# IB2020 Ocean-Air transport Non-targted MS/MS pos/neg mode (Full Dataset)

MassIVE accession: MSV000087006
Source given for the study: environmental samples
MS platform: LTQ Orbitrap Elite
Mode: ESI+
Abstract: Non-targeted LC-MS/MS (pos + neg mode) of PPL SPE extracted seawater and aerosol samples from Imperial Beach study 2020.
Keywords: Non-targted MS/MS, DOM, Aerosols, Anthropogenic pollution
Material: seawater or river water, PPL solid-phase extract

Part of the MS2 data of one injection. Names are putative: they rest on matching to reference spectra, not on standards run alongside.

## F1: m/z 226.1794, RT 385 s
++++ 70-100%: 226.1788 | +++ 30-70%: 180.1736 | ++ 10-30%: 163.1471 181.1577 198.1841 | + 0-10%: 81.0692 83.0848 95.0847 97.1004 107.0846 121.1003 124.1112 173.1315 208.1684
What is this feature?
The ion is C13H24NO2+.
Peak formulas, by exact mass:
  m/z 81.0692 C6H9+
  m/z 83.0848 C6H11+
  m/z 95.0847 C7H11+
  m/z 97.1004 C7H13+
  m/z 107.0846 C8H11+
  m/z 121.1003 C9H13+
  m/z 124.1112 C8H14N+
  m/z 163.1471 C12H19+ (loss of CH5NO2)
  m/z 173.1315 C13H17+ (loss of 2 H2O + NH3)
  m/z 180.1736 C12H22N+ (loss of CH2O2)
  m/z 181.1577 C12H21O+ (loss of CH3NO)
  m/z 198.1841 C12H24NO+ (loss of CO)
  m/z 208.1684 C13H22NO+ (loss of H2O)
  m/z 226.1788 precursor

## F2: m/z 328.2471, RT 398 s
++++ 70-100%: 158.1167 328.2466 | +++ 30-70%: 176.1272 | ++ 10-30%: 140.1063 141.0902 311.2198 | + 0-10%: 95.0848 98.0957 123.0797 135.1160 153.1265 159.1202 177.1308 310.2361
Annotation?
[M+H]+ of C18H33NO4; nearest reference CC(C)CC1NC(=O)CCCCCCCC(C)OC(=O)CC1O, or a close isomer.
Peak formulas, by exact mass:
  m/z 123.0797 C8H11O+
  m/z 135.1160 C10H15+
  m/z 140.1063 C8H14NO+
  m/z 158.1167 C8H16NO2+
  m/z 176.1272 C8H18NO3+
  m/z 310.2361 C18H32NO3+ (loss of H2O)
  m/z 328.2466 precursor

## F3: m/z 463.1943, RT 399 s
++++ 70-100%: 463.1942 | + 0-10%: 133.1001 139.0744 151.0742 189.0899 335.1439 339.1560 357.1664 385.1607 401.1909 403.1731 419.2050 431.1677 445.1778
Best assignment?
The ion is C24H31O9+.
Peak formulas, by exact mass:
  m/z 133.1001 C10H13+
  m/z 139.0744 C8H11O2+
  m/z 151.0742 C9H11O2+
  m/z 189.0899 C12H13O2+
  m/z 339.1560 C21H23O4+
  m/z 357.1664 C21H25O5+
  m/z 385.1607 C22H25O6+ (loss of C2H6O3)
  m/z 403.1731 C22H27O7+ (loss of C2H4O2)
  m/z 419.2050 C23H31O7+ (loss of CO2)
  m/z 431.1677 C23H27O8+ (loss of CH4O)
  m/z 463.1942 precursor

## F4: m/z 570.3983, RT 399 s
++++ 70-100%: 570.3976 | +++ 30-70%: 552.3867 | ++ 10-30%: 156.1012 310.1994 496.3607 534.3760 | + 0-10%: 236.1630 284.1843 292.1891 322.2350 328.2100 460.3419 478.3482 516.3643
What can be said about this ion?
Likely formula C31H55NO8 ([M+H]+, ion C31H56NO8+).
Peak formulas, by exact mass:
  m/z 156.1012 C8H14NO2+
  m/z 236.1630 C14H22NO2+
  m/z 284.1843 C15H26NO4+
  m/z 292.1891 C17H26NO3+
  m/z 310.1994 C17H28NO4+
  m/z 322.2350 C19H32NO3+
  m/z 328.2100 C17H30NO5+
  m/z 478.3482 C28H48NO5+ (loss of C3H8O3)
  m/z 496.3607 C28H50NO6+ (loss of C3H6O2)
  m/z 516.3643 C31H50NO5+ (loss of 3 H2O)
  m/z 534.3760 C31H52NO6+ (loss of 2 H2O)
  m/z 552.3867 C31H54NO7+ (loss of H2O)
  m/z 570.3976 precursor

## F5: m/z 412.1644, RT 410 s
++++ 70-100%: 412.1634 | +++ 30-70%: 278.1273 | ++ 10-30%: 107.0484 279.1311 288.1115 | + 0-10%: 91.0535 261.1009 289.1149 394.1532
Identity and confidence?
Coelenteramide, C25H21N3O3, [M+H]+, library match (level 2). SMILES OC(Cc1ccc(O)cc1)=Nc1ncc(-c2ccc(O)cc2)nc1Cc1ccccc1 No standard was run, so an isomer is possible. (Benzenoids > Benzene and substituted derivatives).
Peak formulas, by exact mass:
  m/z 91.0535 C7H7+ benzyl/tropylium
  m/z 107.0484 C7H7O+ hydroxybenzyl
  m/z 261.1009 C17H13N2O+ from *c1ncc(-c2ccc(O)cc2)nc1Cc1ccccc1
  m/z 278.1273 C17H16N3O+
  m/z 288.1115 C18H14N3O+
  m/z 394.1532 C25H20N3O2+ (loss of H2O)
  m/z 412.1634 precursor

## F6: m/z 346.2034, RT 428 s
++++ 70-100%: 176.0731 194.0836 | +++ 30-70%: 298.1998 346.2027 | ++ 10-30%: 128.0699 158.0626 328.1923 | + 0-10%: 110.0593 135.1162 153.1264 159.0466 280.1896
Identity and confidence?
Best ion formula, uncertain: C17H32NO4S+.
Peak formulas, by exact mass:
  m/z 110.0593 C6H8NO+
  m/z 128.0699 C6H10NO2+
  m/z 135.1162 C10H15+
  m/z 158.0626 C7H12NOS+
  m/z 159.0466 C7H11O2S+
  m/z 176.0731 C7H14NO2S+
  m/z 194.0836 C7H16NO3S+
  m/z 298.1998 C16H28NO4+ (loss of CH4S)
  m/z 328.1923 C17H30NO3S+ (loss of H2O)
  m/z 346.2027 precursor

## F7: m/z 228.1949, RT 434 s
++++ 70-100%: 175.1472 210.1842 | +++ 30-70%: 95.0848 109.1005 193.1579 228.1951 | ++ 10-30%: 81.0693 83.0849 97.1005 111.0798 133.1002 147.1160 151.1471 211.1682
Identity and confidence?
The ion is C13H26NO2+. Class: Fatty Acyls.
Peak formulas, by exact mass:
  m/z 81.0693 C6H9+
  m/z 83.0849 C6H11+
  m/z 95.0848 C7H11+
  m/z 97.1005 C7H13+
  m/z 109.1005 C8H13+
  m/z 111.0798 C7H11O+
  m/z 133.1002 C10H13+ (loss of C3H13NO2)
  m/z 147.1160 C11H15+ (loss of C2H11NO2)
  m/z 151.1471 C11H19+ (loss of C2H7NO2)
  m/z 175.1472 C13H19+ (loss of 2 H2O + NH3)
  m/z 193.1579 C13H21O+ (loss of H2O + NH3)
  m/z 210.1842 C13H24NO+ (loss of H2O)
  m/z 211.1682 C13H23O2+ (loss of NH3)
  m/z 228.1951 precursor

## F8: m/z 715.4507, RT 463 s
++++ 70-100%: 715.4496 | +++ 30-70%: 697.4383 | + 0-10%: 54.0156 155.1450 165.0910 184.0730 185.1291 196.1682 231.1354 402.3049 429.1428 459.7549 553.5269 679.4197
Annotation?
No annotation.

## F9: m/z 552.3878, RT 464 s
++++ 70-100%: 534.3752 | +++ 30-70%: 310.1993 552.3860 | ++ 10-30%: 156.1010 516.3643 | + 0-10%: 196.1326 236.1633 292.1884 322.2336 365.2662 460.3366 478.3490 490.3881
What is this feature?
Best ion formula, uncertain: C31H54NO7+.
Peak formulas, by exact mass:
  m/z 156.1010 C8H14NO2+
  m/z 236.1633 C14H22NO2+
  m/z 292.1884 C17H26NO3+
  m/z 310.1993 C17H28NO4+
  m/z 365.2662 C22H37O4+
  m/z 478.3490 C28H48NO5+ (loss of C3H6O2)
  m/z 516.3643 C31H50NO5+ (loss of 2 H2O)
  m/z 534.3752 C31H52NO6+ (loss of H2O)
  m/z 552.3860 precursor

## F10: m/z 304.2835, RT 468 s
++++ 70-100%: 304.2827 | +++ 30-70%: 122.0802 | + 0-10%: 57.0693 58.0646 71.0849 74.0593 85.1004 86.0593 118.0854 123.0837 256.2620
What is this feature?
The ion is C17H38NO3+.
Peak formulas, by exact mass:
  m/z 71.0849 C5H11+
  m/z 74.0593 C3H8NO+
  m/z 85.1004 C6H13+
  m/z 86.0593 C4H8NO+
  m/z 118.0854 C5H12NO2+
  m/z 122.0802 C4H12NO3+
  m/z 256.2620 C16H34NO+ (loss of CH4O2)
  m/z 304.2827 precursor

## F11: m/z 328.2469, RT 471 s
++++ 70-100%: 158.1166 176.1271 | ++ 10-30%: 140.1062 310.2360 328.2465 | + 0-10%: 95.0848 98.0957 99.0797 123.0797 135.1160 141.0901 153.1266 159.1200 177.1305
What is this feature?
[M+H]+ of C18H33NO4; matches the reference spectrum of CC(C)CC1NC(=O)CCCCCCCC(C)OC(=O)CC1O.
Peak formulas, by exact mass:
  m/z 123.0797 C8H11O+
  m/z 135.1160 C10H15+
  m/z 140.1062 C8H14NO+
  m/z 158.1166 C8H16NO2+
  m/z 176.1271 C8H18NO3+
  m/z 310.2360 C18H32NO3+ (loss of H2O)
  m/z 328.2465 precursor

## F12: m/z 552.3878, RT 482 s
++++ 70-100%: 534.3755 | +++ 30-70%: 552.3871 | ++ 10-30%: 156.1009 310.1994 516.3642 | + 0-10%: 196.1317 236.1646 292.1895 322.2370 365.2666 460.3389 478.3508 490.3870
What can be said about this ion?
Best ion formula, uncertain: C31H54NO7+.
Peak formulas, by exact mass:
  m/z 156.1009 C8H14NO2+
  m/z 310.1994 C17H28NO4+
  m/z 365.2666 C22H37O4+
  m/z 478.3508 C28H48NO5+ (loss of C3H6O2)
  m/z 516.3642 C31H50NO5+ (loss of 2 H2O)
  m/z 534.3755 C31H52NO6+ (loss of H2O)
  m/z 552.3871 precursor

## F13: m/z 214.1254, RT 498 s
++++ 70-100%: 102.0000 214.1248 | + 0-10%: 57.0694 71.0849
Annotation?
C11H19NOS, seen as [M+H]+; assigned to Octhilinone, CCCCCCCCn1sccc1=O.
Peak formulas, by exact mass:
  m/z 57.0694 C4H9+ from *CCCC
  m/z 71.0849 C5H11+ from *CCCCC
  m/z 102.0000 C3H4NOS+
  m/z 214.1248 precursor
Structure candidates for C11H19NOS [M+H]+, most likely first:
  0.97 Octhilinone, CCCCCCCCn1sccc1=O
  0.03 not listed

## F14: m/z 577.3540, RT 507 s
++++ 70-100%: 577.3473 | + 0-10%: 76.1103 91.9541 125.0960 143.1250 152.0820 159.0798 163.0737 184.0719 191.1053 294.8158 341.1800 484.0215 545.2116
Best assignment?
No annotation.

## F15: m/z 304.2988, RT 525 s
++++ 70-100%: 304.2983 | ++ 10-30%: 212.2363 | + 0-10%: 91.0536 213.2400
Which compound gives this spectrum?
[M]+ of C21H38N: Benzododecinium, CCCCCCCCCCCC[N+](C)(C)Cc1ccccc1, or an isomer much like it.
Peak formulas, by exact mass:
  m/z 91.0536 C7H7+
  m/z 212.2363 C14H30N+ (loss of C7H8)
  m/z 304.2983 precursor
Structure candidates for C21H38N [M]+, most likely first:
  0.97 Benzododecinium, CCCCCCCCCCCC[N+](C)(C)Cc1ccccc1
  0.03 not listed

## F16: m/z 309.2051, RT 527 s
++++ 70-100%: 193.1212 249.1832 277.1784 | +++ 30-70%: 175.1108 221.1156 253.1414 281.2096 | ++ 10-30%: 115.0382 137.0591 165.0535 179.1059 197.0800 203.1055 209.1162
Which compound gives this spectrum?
The ion is C18H29O4+.
Peak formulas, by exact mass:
  m/z 115.0382 C5H7O3+
  m/z 137.0591 C8H9O2+
  m/z 165.0535 C9H9O3+
  m/z 175.1108 C12H15O+
  m/z 179.1059 C11H15O2+
  m/z 193.1212 C12H17O2+
  m/z 197.0800 C10H13O4+
  m/z 209.1162 C12H17O3+
  m/z 221.1156 C13H17O3+ (loss of C5H12O)
  m/z 249.1832 C16H25O2+ (loss of C2H4O2)
  m/z 253.1414 C14H21O4+ (loss of C4H8)
  m/z 277.1784 C17H25O3+ (loss of CH4O)
  m/z 281.2096 C17H29O3+ (loss of CO)

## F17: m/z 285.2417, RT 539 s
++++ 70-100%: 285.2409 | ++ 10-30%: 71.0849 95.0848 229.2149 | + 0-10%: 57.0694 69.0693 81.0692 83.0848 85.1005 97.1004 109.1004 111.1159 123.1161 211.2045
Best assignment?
The ion is C17H33O3+.
Peak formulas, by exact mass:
  m/z 57.0694 C4H9+
  m/z 69.0693 C5H9+
  m/z 71.0849 C5H11+
  m/z 81.0692 C6H9+
  m/z 83.0848 C6H11+
  m/z 85.1005 C6H13+
  m/z 95.0848 C7H11+
  m/z 97.1004 C7H13+
  m/z 109.1004 C8H13+
  m/z 111.1159 C8H15+
  m/z 123.1161 C9H15+
  m/z 211.2045 C14H27O+ (loss of C3H6O2)
  m/z 229.2149 C14H29O2+ (loss of C3H4O)
  m/z 285.2409 precursor

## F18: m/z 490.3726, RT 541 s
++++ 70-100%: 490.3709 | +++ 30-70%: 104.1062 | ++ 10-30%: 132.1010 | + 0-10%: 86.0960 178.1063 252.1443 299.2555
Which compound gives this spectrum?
The ion is C26H52NO7+.
Peak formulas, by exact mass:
  m/z 104.1062 C5H14NO+
  m/z 132.1010 C6H14NO2+
  m/z 178.1063 C7H16NO4+
  m/z 490.3709 precursor

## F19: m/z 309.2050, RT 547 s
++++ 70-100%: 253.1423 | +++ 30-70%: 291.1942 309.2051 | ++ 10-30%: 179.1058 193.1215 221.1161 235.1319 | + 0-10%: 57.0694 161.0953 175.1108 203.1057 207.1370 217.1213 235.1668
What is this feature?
The ion is C18H29O4+.
Peak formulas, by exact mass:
  m/z 57.0694 C4H9+
  m/z 161.0953 C11H13O+
  m/z 175.1108 C12H15O+
  m/z 179.1058 C11H15O2+
  m/z 193.1215 C12H17O2+
  m/z 207.1370 C13H19O2+
  m/z 221.1161 C13H17O3+ (loss of C5H12O)
  m/z 235.1319 C14H19O3+ (loss of C4H10O)
  m/z 235.1668 C15H23O2+ (loss of C3H6O2)
  m/z 253.1423 C14H21O4+ (loss of C4H8)
  m/z 291.1942 C18H27O3+ (loss of H2O)
  m/z 309.2051 precursor

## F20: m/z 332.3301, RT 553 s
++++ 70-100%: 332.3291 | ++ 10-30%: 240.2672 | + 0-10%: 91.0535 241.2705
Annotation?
[M]+ of C23H42N: Benzyl-dimethyl-tetradecylammonium, CCCCCCCCCCCCCC[N+](C)(C)Cc1ccccc1, or an isomer much like it. Class: Benzene and substituted derivatives.
Peak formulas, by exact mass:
  m/z 91.0535 C7H7+
  m/z 240.2672 C16H34N+ (loss of C7H8)
  m/z 332.3291 precursor
Structure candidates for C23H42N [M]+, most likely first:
  0.97 Benzyl-dimethyl-tetradecylammonium, CCCCCCCCCCCCCC[N+](C)(C)Cc1ccccc1
  0.03 not listed
